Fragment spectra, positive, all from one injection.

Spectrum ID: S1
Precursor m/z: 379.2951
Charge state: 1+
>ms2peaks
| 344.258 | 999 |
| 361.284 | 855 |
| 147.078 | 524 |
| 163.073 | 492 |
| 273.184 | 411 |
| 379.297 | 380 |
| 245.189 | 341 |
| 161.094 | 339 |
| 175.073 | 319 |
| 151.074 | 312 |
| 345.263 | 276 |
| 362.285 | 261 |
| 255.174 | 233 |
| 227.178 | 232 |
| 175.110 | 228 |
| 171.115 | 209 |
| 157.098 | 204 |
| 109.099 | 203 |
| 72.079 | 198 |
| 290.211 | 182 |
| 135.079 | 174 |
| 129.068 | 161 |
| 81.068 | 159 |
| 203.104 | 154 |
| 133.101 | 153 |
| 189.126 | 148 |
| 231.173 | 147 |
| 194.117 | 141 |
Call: Tentative composition C22H39N2O3+. Estimated probability 0.54. Observed at 4.2 min.
Peak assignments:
- 72.079 C4H10N+
- 81.068 C6H9+
- 109.099 C8H13+
- 129.068 C10H9+
- 133.101 C10H13+
- 135.079 C9H11O+
- 147.078 C10H11O+
- 151.074 C9H11O2+
- 157.098 C12H13+
- 161.094 C11H13O+
- 163.073 C10H11O2+
- 171.115 C13H15+
- 175.073 C11H11O2+
- 175.110 C12H15O+
- 189.126 C13H17O+
- 194.117 C11H16NO2+
- 203.104 C13H15O2+
- 231.173 C16H23O+
- 245.189 C17H25O+
- 290.211 C18H28NO2+ loss of C4H11NO
- 344.258 C22H34NO2+ loss of H2O + NH3
- 361.284 C22H37N2O2+ loss of H2O

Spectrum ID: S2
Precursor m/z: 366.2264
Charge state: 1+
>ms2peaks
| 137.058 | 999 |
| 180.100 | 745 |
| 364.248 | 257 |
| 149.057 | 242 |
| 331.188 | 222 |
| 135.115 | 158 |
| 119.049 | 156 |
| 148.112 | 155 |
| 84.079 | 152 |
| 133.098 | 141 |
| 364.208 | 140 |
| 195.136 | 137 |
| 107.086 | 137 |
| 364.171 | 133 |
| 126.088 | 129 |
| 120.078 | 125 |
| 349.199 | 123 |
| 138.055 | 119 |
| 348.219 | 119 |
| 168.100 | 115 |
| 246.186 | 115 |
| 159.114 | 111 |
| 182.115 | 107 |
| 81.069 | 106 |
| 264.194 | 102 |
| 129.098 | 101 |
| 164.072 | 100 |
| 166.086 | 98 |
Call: Tentative composition C20H32NO5+. Estimated probability 0.78. Observed at 3.5 min.
Peak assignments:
- 81.069 C6H9+
- 84.079 C5H10N+
- 107.086 C8H11+
- 119.049 C8H7O+
- 120.078 C8H10N+
- 135.115 C10H15+
- 137.058 C8H9O2+
- 148.112 C10H14N+
- 149.057 C9H9O2+
- 159.114 C12H15+
- 166.086 C9H12NO2+
- 168.100 C9H14NO2+
- 180.100 C10H14NO2+
- 182.115 C10H16NO2+
- 195.136 C12H19O2+
- 264.194 C16H26NO2+
- 331.188 C20H27O4+ loss of H2O + NH3
- 349.199 C20H29O5+ loss of NH3

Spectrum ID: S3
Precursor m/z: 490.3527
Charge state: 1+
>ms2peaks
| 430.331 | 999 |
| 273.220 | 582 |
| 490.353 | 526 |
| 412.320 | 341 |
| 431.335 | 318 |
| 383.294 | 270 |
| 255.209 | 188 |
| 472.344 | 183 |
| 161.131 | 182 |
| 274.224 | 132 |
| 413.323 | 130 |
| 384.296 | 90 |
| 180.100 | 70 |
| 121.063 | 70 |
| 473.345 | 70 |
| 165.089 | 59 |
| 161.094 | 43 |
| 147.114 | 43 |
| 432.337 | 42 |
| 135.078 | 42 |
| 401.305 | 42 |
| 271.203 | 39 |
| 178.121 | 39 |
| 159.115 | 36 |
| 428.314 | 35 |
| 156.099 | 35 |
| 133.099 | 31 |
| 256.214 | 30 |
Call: Likely formula C29H47NO5 ([M+H]+, ion C29H48NO5+). Estimated probability 0.94. Observed at 4.0 min.
Peak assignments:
- 121.063 C8H9O+
- 135.078 C9H11O+
- 147.114 C11H15+
- 161.094 C11H13O+
- 161.131 C12H17+
- 165.089 C10H13O2+
- 180.100 C10H14NO2+
- 255.209 C19H27+
- 273.220 C19H29O+
- 383.294 C26H39O2+
- 412.320 C27H42NO2+ loss of C2H6O3
- 430.331 C27H44NO3+ loss of C2H4O2
- 490.353 precursor
Possible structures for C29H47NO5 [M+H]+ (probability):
- CC(=O)OC1CC(CO)CNC12OC1CC3C4CCC5CC(O)CCC5(C)C4CCC3(C)C1C2C (in silico) 15%
- CC(=O)OC1CCC2(C)C(CCC3C2CCC2(C)C3CC3OC4(NCC(CO)CC4O)C(C)C32)C1 (in silico) 3%
- other 82%

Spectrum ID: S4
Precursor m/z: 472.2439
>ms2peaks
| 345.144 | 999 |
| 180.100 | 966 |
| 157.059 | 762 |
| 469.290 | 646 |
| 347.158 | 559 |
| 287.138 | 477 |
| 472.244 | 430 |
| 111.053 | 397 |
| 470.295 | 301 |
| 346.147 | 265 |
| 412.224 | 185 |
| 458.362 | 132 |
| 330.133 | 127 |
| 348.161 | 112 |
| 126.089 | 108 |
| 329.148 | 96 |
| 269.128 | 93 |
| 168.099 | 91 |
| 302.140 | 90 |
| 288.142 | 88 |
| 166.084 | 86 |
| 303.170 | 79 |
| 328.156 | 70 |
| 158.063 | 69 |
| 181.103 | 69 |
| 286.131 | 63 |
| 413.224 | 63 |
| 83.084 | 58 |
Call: Not annotated. Observed at 3.8 min.

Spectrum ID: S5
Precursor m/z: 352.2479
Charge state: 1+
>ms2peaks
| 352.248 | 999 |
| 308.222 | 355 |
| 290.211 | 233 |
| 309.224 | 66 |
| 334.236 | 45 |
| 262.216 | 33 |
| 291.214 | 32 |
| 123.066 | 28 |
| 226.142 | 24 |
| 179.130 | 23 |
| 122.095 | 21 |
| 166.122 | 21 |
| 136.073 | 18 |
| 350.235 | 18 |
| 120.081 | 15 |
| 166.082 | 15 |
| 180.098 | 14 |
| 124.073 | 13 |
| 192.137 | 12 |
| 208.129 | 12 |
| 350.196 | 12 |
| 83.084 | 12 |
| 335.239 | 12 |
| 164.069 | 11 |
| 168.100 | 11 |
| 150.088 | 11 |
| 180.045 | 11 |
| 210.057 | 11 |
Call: Composition C20H34NO4+; not identified further. Estimated probability 0.99. Observed at 3.7 min.
Peak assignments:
- 120.081 C8H10N+
- 122.095 C8H12N+
- 136.073 C8H10NO+
- 166.122 C10H16NO+
- 226.142 C12H20NO3+
- 262.216 C17H28NO+ loss of C3H6O3
- 290.211 C18H28NO2+ loss of C2H6O2
- 308.222 C18H30NO3+ loss of C2H4O
- 334.236 C20H32NO3+ loss of H2O
- 352.248 precursor

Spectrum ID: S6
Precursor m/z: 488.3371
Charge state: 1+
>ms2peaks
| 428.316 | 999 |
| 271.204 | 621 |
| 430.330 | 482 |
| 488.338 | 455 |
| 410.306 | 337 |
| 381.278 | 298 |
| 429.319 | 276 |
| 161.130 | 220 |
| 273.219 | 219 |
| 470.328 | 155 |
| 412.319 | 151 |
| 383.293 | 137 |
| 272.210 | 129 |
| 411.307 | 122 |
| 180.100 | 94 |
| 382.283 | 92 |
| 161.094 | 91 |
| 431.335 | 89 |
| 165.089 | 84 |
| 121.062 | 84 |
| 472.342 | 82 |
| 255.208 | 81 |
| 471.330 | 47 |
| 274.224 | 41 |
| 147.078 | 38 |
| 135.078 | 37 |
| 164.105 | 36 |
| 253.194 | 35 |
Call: Likely formula C29H45NO5 ([M+H]+, ion C29H46NO5+). Estimated probability 0.95. Observed at 4.2 min.
Peak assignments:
- 121.062 C8H9O+
- 161.094 C11H13O+
- 161.130 C12H17+
- 165.089 C10H13O2+
- 180.100 C10H14NO2+
- 255.208 C19H27+
- 271.204 C19H27O+
- 273.219 C19H29O+
- 381.278 C26H37O2+
- 383.293 C26H39O2+
- 410.306 C27H40NO2+ loss of C2H6O3
- 412.319 C27H42NO2+ loss of C2H4O3
- 428.316 C27H42NO3+ loss of C2H4O2
- 430.330 C27H44NO3+ loss of C2H2O2
- 488.338 precursor

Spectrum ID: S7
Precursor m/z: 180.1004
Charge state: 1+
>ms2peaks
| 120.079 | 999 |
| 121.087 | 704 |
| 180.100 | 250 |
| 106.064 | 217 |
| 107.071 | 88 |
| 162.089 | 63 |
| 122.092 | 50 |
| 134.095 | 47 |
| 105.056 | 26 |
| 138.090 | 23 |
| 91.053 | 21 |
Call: Composition C10H14NO2+; not identified further. Estimated probability 1.00. Observed at 3.7 min.
Peak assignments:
- 106.064 C7H8N+ loss of C3H6O2
- 120.079 C8H10N+ loss of C2H4O2
- 134.095 C9H12N+ loss of CH2O2
- 162.089 C10H12NO+ loss of H2O
- 180.100 precursor

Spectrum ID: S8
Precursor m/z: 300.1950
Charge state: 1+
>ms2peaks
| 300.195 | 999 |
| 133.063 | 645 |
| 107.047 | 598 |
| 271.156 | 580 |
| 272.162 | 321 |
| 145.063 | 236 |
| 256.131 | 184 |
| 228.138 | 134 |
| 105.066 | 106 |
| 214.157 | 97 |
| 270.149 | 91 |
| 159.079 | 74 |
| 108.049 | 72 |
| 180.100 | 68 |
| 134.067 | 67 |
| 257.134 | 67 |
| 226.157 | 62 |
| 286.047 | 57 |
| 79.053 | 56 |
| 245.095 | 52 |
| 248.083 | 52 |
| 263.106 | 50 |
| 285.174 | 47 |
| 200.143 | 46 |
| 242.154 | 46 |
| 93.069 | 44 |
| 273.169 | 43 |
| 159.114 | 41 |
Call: Composition C19H26NO2+; not identified further. Estimated probability 0.97. Observed at 3.9 min.
Peak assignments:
- 79.053 C6H7+
- 93.069 C7H9+
- 107.047 C7H7O+
- 133.063 C9H9O+
- 145.063 C10H9O+
- 159.079 C11H11O+
- 159.114 C12H15+
- 180.100 C10H14NO2+
- 200.143 C14H18N+
- 214.157 C15H20N+ loss of C4H6O2
- 226.157 C16H20N+ loss of C3H6O2
- 228.138 C15H18NO+ loss of C4H8O
- 242.154 C16H20NO+ loss of C3H6O
- 256.131 C16H18NO2+ loss of C3H8
- 270.149 C17H20NO2+ loss of C2H6
- 272.162 C17H22NO2+ loss of C2H4
- 300.195 precursor

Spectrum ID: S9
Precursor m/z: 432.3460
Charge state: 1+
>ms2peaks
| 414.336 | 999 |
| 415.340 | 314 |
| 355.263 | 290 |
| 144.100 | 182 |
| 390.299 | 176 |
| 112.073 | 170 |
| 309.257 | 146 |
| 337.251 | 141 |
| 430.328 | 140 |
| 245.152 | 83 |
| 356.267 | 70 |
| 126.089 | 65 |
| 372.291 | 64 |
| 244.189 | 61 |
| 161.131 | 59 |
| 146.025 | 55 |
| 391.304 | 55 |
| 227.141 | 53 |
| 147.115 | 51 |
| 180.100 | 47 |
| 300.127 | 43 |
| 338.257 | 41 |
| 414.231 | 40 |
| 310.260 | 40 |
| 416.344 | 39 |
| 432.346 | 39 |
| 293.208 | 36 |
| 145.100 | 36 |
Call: Likely formula C27H45NO3 ([M+H]+, ion C27H46NO3+). Estimated probability 0.74. Observed at 3.9 min.
Peak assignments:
- 112.073 C6H10NO+
- 126.089 C7H12NO+
- 144.100 C7H14NO2+
- 147.115 C11H15+
- 161.131 C12H17+
- 180.100 C10H14NO2+
- 227.141 C16H19O+
- 244.189 C13H26NO3+
- 245.152 C16H21O2+
- 337.251 C24H33O+ loss of C3H13NO2
- 355.263 C24H35O2+ loss of C3H11NO
- 390.299 C24H40NO3+ loss of C3H6
- 414.336 C27H44NO2+ loss of H2O
- 432.346 precursor
Possible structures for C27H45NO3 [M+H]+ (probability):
- CC(C)NC(=O)CCC(C)C1CCC2C3CCC4CC(O)CCC4(C)C3CC(=O)C12C 36%
- CC(=CCC(=O)NC(C)C)C1CCC2C3C(O)CC4CC(O)CCC4(C)C3CCC12C (in silico) 6%
- CC(C)NC1CCC2(C)C(CC(=O)C3C2CCC2(C)C(C(C)CCC(=O)O)CCC32)C1 4%
- other 54%

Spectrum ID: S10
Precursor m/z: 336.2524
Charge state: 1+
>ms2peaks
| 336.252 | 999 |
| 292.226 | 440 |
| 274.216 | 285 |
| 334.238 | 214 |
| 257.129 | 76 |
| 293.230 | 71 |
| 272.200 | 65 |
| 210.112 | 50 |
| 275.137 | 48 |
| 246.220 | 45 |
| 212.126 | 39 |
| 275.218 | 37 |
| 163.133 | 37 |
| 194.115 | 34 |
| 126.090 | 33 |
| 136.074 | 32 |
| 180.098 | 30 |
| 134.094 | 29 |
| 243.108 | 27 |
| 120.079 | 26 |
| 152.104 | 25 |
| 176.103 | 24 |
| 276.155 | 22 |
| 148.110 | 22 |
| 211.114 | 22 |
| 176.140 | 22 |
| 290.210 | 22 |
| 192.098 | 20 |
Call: Composition C20H34NO3+; not identified further. Estimated probability 0.97. Observed at 3.6 min.
Peak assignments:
- 120.079 C8H10N+
- 126.090 C7H12NO+
- 134.094 C9H12N+
- 136.074 C8H10NO+
- 148.110 C10H14N+
- 152.104 C9H14NO+
- 163.133 C8H19O3+
- 176.103 C11H14NO+
- 176.140 C12H18N+
- 194.115 C11H16NO2+
- 210.112 C11H16NO3+
- 212.126 C11H18NO3+
- 246.220 C17H28N+ loss of C3H6O3
- 272.200 C18H26NO+ loss of C2H8O2
- 274.216 C18H28NO+ loss of C2H6O2
- 290.210 C18H28NO2+ loss of C2H6O
- 292.226 C18H30NO2+ loss of C2H4O
- 336.252 precursor

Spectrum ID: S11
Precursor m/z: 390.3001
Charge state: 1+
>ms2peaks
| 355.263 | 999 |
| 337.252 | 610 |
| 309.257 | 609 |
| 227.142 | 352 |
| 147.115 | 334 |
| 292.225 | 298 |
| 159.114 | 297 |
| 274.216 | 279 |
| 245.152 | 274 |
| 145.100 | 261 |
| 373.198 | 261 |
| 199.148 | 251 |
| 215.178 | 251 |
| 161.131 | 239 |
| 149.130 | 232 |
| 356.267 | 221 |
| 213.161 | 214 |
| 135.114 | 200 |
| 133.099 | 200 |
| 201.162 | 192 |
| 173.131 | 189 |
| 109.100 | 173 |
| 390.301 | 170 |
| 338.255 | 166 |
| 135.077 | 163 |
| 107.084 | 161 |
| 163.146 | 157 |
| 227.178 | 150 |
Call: Composition C24H40NO3+; not identified further. Class: Steroids and steroid derivatives. May be an in-source fragment. Estimated probability 0.98. Observed at 3.9 min.
Peak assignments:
- 107.084 C8H11+
- 109.100 C8H13+
- 133.099 C10H13+
- 135.077 C9H11O+
- 135.114 C10H15+
- 145.100 C11H13+
- 147.115 C11H15+
- 149.130 C11H17+
- 159.114 C12H15+
- 161.131 C12H17+
- 163.146 C12H19+
- 173.131 C13H17+
- 199.148 C15H19+
- 201.162 C15H21+
- 213.161 C16H21+
- 215.178 C16H23+
- 227.178 C17H23+
- 245.152 C16H21O2+
- 274.216 C18H28NO+
- 292.225 C18H30NO2+ loss of C6H10O
- 309.257 C23H33+ loss of CH7NO3
- 337.252 C24H33O+ loss of 2 H2O + NH3
- 355.263 C24H35O2+ loss of H2O + NH3

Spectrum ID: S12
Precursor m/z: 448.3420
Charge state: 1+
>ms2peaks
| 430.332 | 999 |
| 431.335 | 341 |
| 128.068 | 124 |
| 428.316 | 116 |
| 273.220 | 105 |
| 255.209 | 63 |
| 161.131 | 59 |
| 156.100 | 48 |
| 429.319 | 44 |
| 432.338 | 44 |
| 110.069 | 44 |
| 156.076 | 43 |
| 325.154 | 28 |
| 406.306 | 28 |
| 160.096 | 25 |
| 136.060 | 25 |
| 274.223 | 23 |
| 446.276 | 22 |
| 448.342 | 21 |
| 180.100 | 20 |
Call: Composition C27H46NO4+; not identified further. Estimated probability 1.00. Observed at 3.8 min.
Peak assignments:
- 128.068 C6H10NO2+
- 156.100 C8H14NO2+
- 161.131 C12H17+
- 255.209 C19H27+
- 273.220 C19H29O+
- 430.332 C27H44NO3+ loss of H2O
- 448.342 precursor

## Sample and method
Organism: Homo sapiens
Acquired on: maXis
Sample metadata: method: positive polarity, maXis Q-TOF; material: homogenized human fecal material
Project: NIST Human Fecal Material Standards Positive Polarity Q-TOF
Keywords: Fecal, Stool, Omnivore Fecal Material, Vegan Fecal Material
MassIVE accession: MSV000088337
